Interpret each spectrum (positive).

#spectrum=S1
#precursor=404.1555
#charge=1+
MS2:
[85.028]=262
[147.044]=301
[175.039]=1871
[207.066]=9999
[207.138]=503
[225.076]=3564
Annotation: C17H26NO10+; most likely C17H22O10 as [M+NH4]+. No structure assigned. Likely class: Organooxygen compounds. Estimated probability 0.99. RT = 0.4 min Collision energy 30.
Assigned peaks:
- 225.076 C11H13O5+
- 207.138 C13H19O2+
- 207.066 C11H11O4+
- 175.039 C10H7O3+
Chance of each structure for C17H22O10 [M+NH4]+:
- Sinapic acid O-glucoside, COc1cc(C=CC(=O)O)cc(OC)c1OC1OC(CO)C(O)C(O)C1O (44%)
- Sinapoylhexoside, COc1cc(C=CC(=O)OC2OC(CO)C(O)C(O)C2O)cc(OC)c1O (40%)
- not listed (16%)

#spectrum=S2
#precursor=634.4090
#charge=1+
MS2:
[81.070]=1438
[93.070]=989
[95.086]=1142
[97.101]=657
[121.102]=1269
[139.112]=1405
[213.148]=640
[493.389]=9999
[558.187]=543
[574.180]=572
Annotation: The ion is C32H61NO9P+. Estimated probability 0.99. RT = 1.6 min Collision energy 30.
Assigned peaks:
- 493.389 C30H53O5+
- 213.148 C12H21O3+
- 139.112 C9H15O+
- 121.102 C9H13+
- 97.101 C7H13+
- 95.086 C7H11+
- 93.070 C7H9+
- 81.070 C6H9+

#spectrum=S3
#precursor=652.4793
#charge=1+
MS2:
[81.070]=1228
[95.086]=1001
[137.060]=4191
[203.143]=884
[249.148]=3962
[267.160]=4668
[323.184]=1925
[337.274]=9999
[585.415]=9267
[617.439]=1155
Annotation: C37H66NO8+; most likely C37H62O8 as [M+NH4]+. No structure assigned. Estimated probability 0.94. RT = 3.4 min Collision energy 30.
Assigned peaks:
- 585.415 C36H57O6+ loss of CH9NO2
- 337.274 C21H37O3+
- 267.160 C15H23O4+
- 249.148 C15H21O3+
- 203.143 C14H19O+
- 137.060 C8H9O2+
- 95.086 C7H11+
- 81.070 C6H9+

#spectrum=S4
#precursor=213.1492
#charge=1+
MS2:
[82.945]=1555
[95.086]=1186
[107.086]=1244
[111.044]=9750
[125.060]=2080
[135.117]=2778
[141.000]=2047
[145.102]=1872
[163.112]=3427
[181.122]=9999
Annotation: The ion is C12H21O3+. Estimated probability 1.00. RT = 0.8 min Collision energy 30.
Assigned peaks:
- 181.122 C11H17O2+ loss of CH4O
- 163.112 C11H15O+ loss of CH6O2
- 145.102 C11H13+ loss of CH8O3
- 135.117 C10H15+ loss of C2H6O3
- 125.060 C7H9O2+ loss of C5H12O
- 111.044 C6H7O2+
- 107.086 C8H11+
- 95.086 C7H11+

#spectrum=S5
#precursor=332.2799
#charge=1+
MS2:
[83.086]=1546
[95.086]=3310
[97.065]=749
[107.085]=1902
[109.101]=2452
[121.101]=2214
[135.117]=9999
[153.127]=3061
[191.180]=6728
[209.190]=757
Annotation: The ion is C18H38NO4+. Estimated probability 0.98. RT = 0.8 min Collision energy 30.
Assigned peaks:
- 153.127 C10H17O+
- 135.117 C10H15+
- 121.101 C9H13+
- 109.101 C8H13+
- 107.085 C8H11+
- 97.065 C6H9O+
- 95.086 C7H11+
- 83.086 C6H11+

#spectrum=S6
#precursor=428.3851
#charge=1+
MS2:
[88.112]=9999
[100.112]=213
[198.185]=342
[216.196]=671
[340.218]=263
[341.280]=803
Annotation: Formula only (level 4): C24H49N3O3, [M+H]+. RT = 0.7 min Collision energy 30.
Assigned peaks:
- 341.280 C19H37N2O3+ loss of C5H13N
- 216.196 C12H26NO2+
- 88.112 C5H14N+

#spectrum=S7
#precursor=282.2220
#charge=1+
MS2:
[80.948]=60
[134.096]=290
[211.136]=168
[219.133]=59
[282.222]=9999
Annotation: The ion is C20H28N+. Estimated probability 0.99. RT = 2.7 min Collision energy 30.
Assigned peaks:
- 282.222 C20H28N+ precursor
- 211.136 C15H17N+•
- 134.096 C9H12N+

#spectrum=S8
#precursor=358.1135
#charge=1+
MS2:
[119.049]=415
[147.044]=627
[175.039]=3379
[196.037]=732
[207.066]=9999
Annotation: The ion is C15H20NO9+. Estimated probability 0.99. RT = 0.4 min Collision energy 30.
Assigned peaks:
- 207.066 C11H11O4+
- 175.039 C10H7O3+
- 147.044 C9H7O2+
- 119.049 C8H7O+

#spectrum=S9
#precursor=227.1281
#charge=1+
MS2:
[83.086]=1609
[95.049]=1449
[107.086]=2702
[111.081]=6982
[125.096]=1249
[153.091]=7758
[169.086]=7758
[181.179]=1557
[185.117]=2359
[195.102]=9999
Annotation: The ion is C12H19O4+. Estimated probability 1.00. RT = 0.5 min Collision energy 30.
Assigned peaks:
- 195.102 C11H15O3+ loss of CH4O
- 185.117 C10H17O3+ loss of C2H2O
- 169.086 C9H13O3+ loss of C3H6O
- 153.091 C9H13O2+ loss of C3H6O2
- 125.096 C8H13O+
- 111.081 C7H11O+
- 107.086 C8H11+
- 95.049 C6H7O+
- 83.086 C6H11+

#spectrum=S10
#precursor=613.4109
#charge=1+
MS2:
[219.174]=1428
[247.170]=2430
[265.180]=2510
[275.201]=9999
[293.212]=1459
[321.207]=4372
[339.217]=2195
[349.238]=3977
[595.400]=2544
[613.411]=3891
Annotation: The ion is C37H57O7+. Estimated probability 0.98. RT = 1.2 min Collision energy 30.
Assigned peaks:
- 613.411 C37H57O7+ precursor
- 595.400 C37H55O6+ loss of H2O
- 349.238 C21H33O4+
- 339.217 C19H31O5+
- 321.207 C19H29O4+
- 293.212 C18H29O3+
- 275.201 C18H27O2+
- 265.180 C16H25O3+
- 247.170 C16H23O2+
- 219.174 C15H23O+

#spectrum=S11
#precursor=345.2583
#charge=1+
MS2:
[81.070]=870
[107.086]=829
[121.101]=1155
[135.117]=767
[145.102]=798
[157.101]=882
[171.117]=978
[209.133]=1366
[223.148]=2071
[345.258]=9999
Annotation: Precursor ion composition C26H33+; no structure assigned. RT = 3.5 min Collision energy 30.
Assigned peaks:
- 345.258 C26H33+ precursor
- 223.148 C17H19+
- 209.133 C16H17+
- 171.117 C13H15+
- 157.101 C12H13+
- 145.102 C11H13+
- 135.117 C10H15+
- 121.101 C9H13+
- 107.086 C8H11+
- 81.070 C6H9+

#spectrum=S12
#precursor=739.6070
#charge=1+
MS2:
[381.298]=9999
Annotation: The ion is C42H84NaO8+. Estimated probability 0.96. RT = 3.3 min Collision energy 30.
Assigned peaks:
- 381.298 C21H42NaO4+

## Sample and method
Organism or sample type: Arabidopsis thaliana
MS platform: Thermo Q Exactive HF hybrid Orbitrap
This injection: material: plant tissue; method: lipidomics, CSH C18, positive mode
Project: Arabidopsis Nit1 knockout metabolomics
Accession: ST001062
